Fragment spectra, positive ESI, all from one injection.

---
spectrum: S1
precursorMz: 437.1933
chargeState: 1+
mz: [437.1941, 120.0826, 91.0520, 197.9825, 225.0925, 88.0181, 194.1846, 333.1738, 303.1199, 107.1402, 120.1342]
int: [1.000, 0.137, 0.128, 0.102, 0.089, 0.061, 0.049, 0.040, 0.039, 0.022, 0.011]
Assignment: Unknown. Retention 606 s.

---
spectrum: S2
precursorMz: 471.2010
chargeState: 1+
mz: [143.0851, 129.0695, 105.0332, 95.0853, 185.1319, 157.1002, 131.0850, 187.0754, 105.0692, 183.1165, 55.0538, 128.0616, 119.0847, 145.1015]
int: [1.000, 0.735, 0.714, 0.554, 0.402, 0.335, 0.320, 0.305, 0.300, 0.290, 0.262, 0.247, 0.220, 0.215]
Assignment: Ion formula C26H31O8+; adduct and structure open. Retention 611 s.
Annotated peaks: 55.0538 C4H7+; 95.0853 C7H11+; 105.0332 C7H5O+; 105.0692 C8H9+; 119.0847 C9H11+; 128.0616 C10H8+•; 129.0695 C10H9+; 131.0850 C10H11+; 143.0851 C11H11+; 145.1015 C11H13+; 157.1002 C12H13+; 183.1165 C14H15+; 185.1319 C14H17+; 187.0754 C12H11O2+

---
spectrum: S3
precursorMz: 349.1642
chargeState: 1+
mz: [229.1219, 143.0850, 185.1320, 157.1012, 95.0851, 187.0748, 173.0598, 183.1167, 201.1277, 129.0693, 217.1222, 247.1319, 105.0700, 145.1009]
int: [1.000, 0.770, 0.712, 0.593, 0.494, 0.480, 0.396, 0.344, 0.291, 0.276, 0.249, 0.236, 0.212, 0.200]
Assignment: C19H25O6+; most likely C19H24O6 as [M+H]+. No structure assigned. Retention 611 s.
Annotated peaks: 95.0851 C7H11+; 105.0700 C8H9+; 129.0693 C10H9+; 143.0850 C11H11+; 145.1009 C11H13+; 157.1012 C12H13+; 173.0598 C11H9O2+; 183.1167 C14H15+; 185.1320 C14H17+; 187.0748 C12H11O2+; 201.1277 C14H17O+; 217.1222 C14H17O2+; 229.1219 C15H17O2+; 247.1319 C15H19O3+

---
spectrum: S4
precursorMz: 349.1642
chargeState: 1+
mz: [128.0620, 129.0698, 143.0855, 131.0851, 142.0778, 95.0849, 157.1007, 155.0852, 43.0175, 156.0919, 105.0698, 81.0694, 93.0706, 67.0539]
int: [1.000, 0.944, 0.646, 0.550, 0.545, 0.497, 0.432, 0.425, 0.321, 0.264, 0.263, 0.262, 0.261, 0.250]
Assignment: C19H25O6+; most likely C19H24O6 as [M+H]+. No structure assigned. Retention 610 s.
Annotated peaks: 43.0175 C2H3O+; 67.0539 C5H7+; 81.0694 C6H9+; 93.0706 C7H9+; 95.0849 C7H11+; 105.0698 C8H9+; 128.0620 C10H8+•; 129.0698 C10H9+; 131.0851 C10H11+; 142.0778 C11H10+•; 143.0855 C11H11+; 155.0852 C12H11+; 157.1007 C12H13+

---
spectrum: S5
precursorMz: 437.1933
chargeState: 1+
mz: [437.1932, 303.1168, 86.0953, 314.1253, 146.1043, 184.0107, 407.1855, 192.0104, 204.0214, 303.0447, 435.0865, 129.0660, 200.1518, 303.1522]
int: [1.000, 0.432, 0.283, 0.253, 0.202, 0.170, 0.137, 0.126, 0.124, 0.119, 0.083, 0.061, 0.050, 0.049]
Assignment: Not annotated. Retention 609 s.

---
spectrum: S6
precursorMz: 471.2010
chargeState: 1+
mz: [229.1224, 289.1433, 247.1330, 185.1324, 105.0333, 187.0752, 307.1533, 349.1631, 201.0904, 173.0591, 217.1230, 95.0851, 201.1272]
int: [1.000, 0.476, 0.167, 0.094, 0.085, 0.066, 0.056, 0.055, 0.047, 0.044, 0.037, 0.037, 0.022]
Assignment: Ion formula C26H31O8+; adduct and structure open. Retention 611 s.
Annotated peaks: 105.0333 C7H5O+; 173.0591 C11H9O2+; 185.1324 C14H17+; 187.0752 C12H11O2+; 201.0904 C13H13O2+; 229.1224 C15H17O2+; 247.1330 C15H19O3+; 289.1433 C17H21O4+; 307.1533 C17H23O5+; 349.1631 C19H25O6+

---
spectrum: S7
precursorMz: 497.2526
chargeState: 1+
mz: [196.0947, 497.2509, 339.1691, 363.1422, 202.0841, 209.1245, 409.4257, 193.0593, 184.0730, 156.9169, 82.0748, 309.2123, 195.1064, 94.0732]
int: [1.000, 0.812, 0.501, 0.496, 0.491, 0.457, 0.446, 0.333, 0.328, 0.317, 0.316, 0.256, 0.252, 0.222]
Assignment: Unknown. Retention 607 s.

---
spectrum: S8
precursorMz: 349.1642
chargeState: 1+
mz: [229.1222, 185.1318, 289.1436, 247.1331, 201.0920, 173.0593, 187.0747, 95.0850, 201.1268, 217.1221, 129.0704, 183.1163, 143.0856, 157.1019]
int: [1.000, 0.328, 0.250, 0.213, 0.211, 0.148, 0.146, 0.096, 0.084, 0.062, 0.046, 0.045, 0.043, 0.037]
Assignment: C19H25O6+; most likely C19H24O6 as [M+H]+. No structure assigned. Retention 609 s.
Annotated peaks: 95.0850 C7H11+; 129.0704 C10H9+; 143.0856 C11H11+; 173.0593 C11H9O2+; 183.1163 C14H15+; 185.1318 C14H17+; 187.0747 C12H11O2+; 201.1268 C14H17O+; 217.1221 C14H17O2+; 229.1222 C15H17O2+; 247.1331 C15H19O3+; 289.1436 C17H21O4+ (C2H4O2 lost)

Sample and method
Organism or sample type: Aspergillus section Flavi
MS platform: Agilent Quadrupole Time-of-Flight LC/MS
Time: 7 days
Material: agar culture plugs
Medium: Czapek yeast agar (CYA)
Extract: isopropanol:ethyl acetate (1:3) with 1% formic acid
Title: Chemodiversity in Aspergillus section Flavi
